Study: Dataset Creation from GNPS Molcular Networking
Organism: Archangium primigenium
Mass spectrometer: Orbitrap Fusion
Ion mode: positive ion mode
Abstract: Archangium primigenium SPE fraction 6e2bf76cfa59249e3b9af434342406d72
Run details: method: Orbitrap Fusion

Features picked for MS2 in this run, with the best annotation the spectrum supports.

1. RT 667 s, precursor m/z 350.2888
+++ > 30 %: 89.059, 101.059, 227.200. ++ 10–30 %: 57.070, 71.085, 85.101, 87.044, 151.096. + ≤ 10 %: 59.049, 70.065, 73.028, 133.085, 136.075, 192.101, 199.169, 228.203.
Ion C18H40NO5+, likely [M+NH4]+ of C18H36O5; structure open. (p = 0.91).
Assigned peaks: 151.096 = C6H15O4+; 101.059 = C5H9O2+; 87.044 = C4H7O2+; 85.101 = C6H13+; 73.028 = C3H5O2+; 71.085 = C5H11+; 59.049 = C3H7O+; 57.070 = C4H9+
Possible structures for C18H36O5 [M+NH4]+ (probability): 2-[2-(2-hydroxyethoxy)ethoxy]ethyl dodecanoate, CCCCCCCCCCCC(=O)OCCOCCOCCO (0.23); other (0.77)

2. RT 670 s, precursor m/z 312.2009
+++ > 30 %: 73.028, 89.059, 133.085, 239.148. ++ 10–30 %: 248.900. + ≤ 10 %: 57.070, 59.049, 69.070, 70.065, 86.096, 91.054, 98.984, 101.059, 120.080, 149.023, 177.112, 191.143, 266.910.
Ion C13H30NO7+, likely [M+NH4]+ of C13H26O7; structure open. (p = 0.95).
Assigned peaks: 239.148 = C10H23O6+ (loss of C3H7NO); 177.112 = C8H17O4+; 133.085 = C6H13O3+; 101.059 = C5H9O2+; 91.054 = C7H7+; 89.059 = C4H9O2+; 73.028 = C3H5O2+; 69.070 = C5H9+; 59.049 = C3H7O+; 57.070 = C4H9+

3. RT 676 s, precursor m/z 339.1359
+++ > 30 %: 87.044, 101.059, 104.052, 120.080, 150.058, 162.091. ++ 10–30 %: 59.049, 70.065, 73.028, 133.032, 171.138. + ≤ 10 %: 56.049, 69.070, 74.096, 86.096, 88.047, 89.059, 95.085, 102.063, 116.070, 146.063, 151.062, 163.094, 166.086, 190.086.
Ion C16H23N2O4S+, likely [M+H]+ of C16H22N2O4S; structure open. Likely class: Carboxylic acids and derivatives. (p = 1.00).
Assigned peaks: 190.086 = C11H12NO2+; 171.138 = C10H19O2+; 166.086 = C9H12NO2+; 162.091 = C10H12NO+; 150.058 = C5H12NO2S+; 146.063 = C6H12NOS+; 133.032 = C5H9O2S+; 120.080 = C8H10N+; 116.070 = C5H10NO2+; 104.052 = C4H10NS+; 101.059 = C5H9O2+; 95.085 = C7H11+; 87.044 = C4H7O2+; 86.096 = C5H12N+; 74.096 = C4H12N+; 73.028 = C3H5O2+; 70.065 = C4H8N+; 69.070 = C5H9+; 59.049 = C3H7O+; 56.049 = C3H6N+

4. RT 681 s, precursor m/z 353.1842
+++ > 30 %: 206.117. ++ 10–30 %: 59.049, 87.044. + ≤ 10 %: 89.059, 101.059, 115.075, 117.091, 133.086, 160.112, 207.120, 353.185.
Ion C21H25N2O3+, likely [M+H]+ of C21H24N2O3; structure open. (p = 0.97).
Assigned peaks: 353.185 = C21H25N2O3+ precursor; 206.117 = C12H16NO2+; 160.112 = C11H14N+; 117.091 = C6H13O2+; 115.075 = C6H11O2+; 101.059 = C5H9O2+; 87.044 = C4H7O2+; 59.049 = C3H7O+

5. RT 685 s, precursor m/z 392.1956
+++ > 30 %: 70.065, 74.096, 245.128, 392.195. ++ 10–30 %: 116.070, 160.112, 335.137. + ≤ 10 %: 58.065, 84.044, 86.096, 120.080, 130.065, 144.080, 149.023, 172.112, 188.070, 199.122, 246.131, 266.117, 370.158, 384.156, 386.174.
Ion C23H26N3O3+, likely [M+H]+ of C23H25N3O3; structure open. (p = 0.85).
Assigned peaks: 392.195 = C23H26N3O3+ precursor; 335.137 = C20H19N2O3+ (loss of C3H7N); 266.117 = C17H16NO2+; 245.128 = C14H17N2O2+; 199.122 = C13H15N2+; 188.070 = C11H10NO2+; 172.112 = C12H14N+; 160.112 = C11H14N+; 149.023 = C8H5O3+; 144.080 = C10H10N+; 130.065 = C9H8N+; 120.080 = C8H10N+; 116.070 = C5H10NO2+; 86.096 = C5H12N+; 84.044 = C4H6NO+; 74.096 = C4H12N+; 70.065 = C4H8N+; 58.065 = C3H8N+

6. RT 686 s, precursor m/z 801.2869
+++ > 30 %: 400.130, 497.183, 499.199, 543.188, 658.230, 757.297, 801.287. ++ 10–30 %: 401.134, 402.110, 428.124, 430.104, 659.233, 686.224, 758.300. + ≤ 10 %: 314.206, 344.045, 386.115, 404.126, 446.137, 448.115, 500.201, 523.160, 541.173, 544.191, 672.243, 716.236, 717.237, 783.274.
Unknown.

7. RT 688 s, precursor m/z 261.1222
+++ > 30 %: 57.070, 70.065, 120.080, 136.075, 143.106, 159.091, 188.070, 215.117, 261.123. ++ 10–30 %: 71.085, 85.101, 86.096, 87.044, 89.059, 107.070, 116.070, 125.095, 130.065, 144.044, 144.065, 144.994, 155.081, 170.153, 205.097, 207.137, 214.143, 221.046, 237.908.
Ion formula C14H17N2O3+; adduct and structure open. (p = 1.00).
Assigned peaks: 261.123 = C14H17N2O3+ precursor; 215.117 = C13H15N2O+ (loss of CH2O2); 205.097 = C11H13N2O2+ (loss of C3H4O); 188.070 = C11H10NO2+ (loss of C3H7NO); 159.091 = C10H11N2+; 155.081 = C7H11N2O2+; 144.065 = C6H10NO3+; 144.044 = C9H6NO+; 136.075 = C8H10NO+; 130.065 = C9H8N+; 125.095 = C8H13O+; 120.080 = C8H10N+; 116.070 = C5H10NO2+; 107.070 = C4H11O3+; 87.044 = C4H7O2+; 86.096 = C5H12N+; 85.101 = C6H13+; 71.085 = C5H11+; 70.065 = C4H8N+; 57.070 = C4H9+

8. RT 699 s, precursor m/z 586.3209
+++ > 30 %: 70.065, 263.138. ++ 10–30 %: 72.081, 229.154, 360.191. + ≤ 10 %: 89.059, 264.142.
Ion C30H44N5O7+, likely [M+H]+ of C30H43N5O7; structure open. Likely class: Polypeptides. (p = 0.99).
Assigned peaks: 360.191 = C19H26N3O4+; 263.138 = C14H19N2O3+; 229.154 = C11H21N2O3+; 72.081 = C4H10N+; 70.065 = C4H8N+

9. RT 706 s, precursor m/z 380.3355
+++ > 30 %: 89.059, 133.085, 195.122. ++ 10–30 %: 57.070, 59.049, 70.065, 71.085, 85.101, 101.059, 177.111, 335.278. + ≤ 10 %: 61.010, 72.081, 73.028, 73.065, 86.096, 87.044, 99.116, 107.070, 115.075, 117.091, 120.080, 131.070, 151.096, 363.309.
Ion formula C20H46NO5+; adduct and structure open. Likely class: Organooxygen compounds. (p = 1.00).
Assigned peaks: 363.309 = C20H43O5+ (loss of NH3); 335.278 = C18H39O5+ (loss of C2H7N); 195.122 = C8H19O5+; 151.096 = C6H15O4+; 131.070 = C6H11O3+; 117.091 = C6H13O2+; 115.075 = C6H11O2+; 107.070 = C4H11O3+; 101.059 = C5H9O2+; 99.116 = C7H15+; 87.044 = C4H7O2+; 85.101 = C6H13+; 73.065 = C4H9O+; 73.028 = C3H5O2+; 71.085 = C5H11+; 59.049 = C3H7O+; 57.070 = C4H9+

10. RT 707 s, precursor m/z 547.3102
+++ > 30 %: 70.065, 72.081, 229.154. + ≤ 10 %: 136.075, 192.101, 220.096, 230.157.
Ion formula C28H43N4O7+; adduct and structure open. (p = 0.95).
Assigned peaks: 229.154 = C11H21N2O3+; 220.096 = C12H14NO3+; 192.101 = C11H14NO2+; 136.075 = C8H10NO+; 72.081 = C4H10N+; 70.065 = C4H8N+

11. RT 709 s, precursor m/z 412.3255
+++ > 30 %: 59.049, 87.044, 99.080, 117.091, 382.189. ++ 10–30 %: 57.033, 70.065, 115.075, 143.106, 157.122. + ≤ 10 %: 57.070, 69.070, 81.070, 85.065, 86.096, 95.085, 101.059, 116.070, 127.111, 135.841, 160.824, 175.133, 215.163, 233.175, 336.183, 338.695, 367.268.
Ion formula C20H46NO7+; adduct and structure open. (p = 0.91).
Assigned peaks: 367.268 = C18H39O7+ (loss of C2H7N); 215.163 = C12H23O3+; 175.133 = C9H19O3+; 157.122 = C9H17O2+; 143.106 = C8H15O2+; 127.111 = C8H15O+; 117.091 = C6H13O2+; 115.075 = C6H11O2+; 101.059 = C5H9O2+; 99.080 = C6H11O+; 95.085 = C7H11+; 87.044 = C4H7O2+; 85.065 = C5H9O+; 81.070 = C6H9+; 69.070 = C5H9+; 59.049 = C3H7O+; 57.070 = C4H9+; 57.033 = C3H5O+

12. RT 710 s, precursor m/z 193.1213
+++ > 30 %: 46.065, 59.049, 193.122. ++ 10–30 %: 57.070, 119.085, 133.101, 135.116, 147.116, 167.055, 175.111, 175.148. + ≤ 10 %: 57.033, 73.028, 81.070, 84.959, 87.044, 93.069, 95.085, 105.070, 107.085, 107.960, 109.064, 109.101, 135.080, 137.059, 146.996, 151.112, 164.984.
Ion formula C12H17O2+; adduct and structure open. Possibly formed in the source. (p = 1.00).
Assigned peaks: 193.122 = C12H17O2+ precursor; 175.111 = C12H15O+ (loss of H2O); 151.112 = C10H15O+ (loss of C2H2O); 147.116 = C11H15+ (loss of CH2O2); 137.059 = C8H9O2+ (loss of C4H8); 135.116 = C10H15+ (loss of C2H2O2); 135.080 = C9H11O+ (loss of C3H6O); 133.101 = C10H13+ (loss of C2H4O2); 119.085 = C9H11+ (loss of C3H6O2); 109.101 = C8H13+ (loss of C4H4O2); 109.064 = C7H9O+ (loss of C5H8O); 107.085 = C8H11+ (loss of C4H6O2); 105.070 = C8H9+ (loss of C4H8O2); 95.085 = C7H11+ (loss of C5H6O2); 93.069 = C7H9+; 87.044 = C4H7O2+; 81.070 = C6H9+; 73.028 = C3H5O2+; 59.049 = C3H7O+; 57.070 = C4H9+; 57.033 = C3H5O+
